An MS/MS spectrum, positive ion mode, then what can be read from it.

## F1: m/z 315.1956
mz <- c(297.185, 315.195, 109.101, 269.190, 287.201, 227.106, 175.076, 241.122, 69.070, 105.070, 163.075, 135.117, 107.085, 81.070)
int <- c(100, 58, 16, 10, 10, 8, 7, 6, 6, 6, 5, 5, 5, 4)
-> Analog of Cannabidiolic acid (C=C(C)C1CCC(C)=CC1c1c(O)cc(CCCCC)c(C(=O)O)c1O); mass difference -44.0262, -C2H4O. Ion C20H27O3+, neutral C20H26O3. Treat the relationship as a lead only. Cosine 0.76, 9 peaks. Elutes at 5.4 min.
Assigned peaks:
315.195 C20H27O3+ (precursor)
297.185 C20H25O2+ (H2O lost)
269.190 C19H25O+ (CH2O2 lost)
241.122 C16H17O2+ (C4H10O lost)
175.076 C11H11O2+
163.075 C10H11O2+
135.117 C10H15+
109.101 C8H13+
81.070 C6H9+

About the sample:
Source given for the study: environmental samples
Instrument: Q Exactive
Material: soil
Method: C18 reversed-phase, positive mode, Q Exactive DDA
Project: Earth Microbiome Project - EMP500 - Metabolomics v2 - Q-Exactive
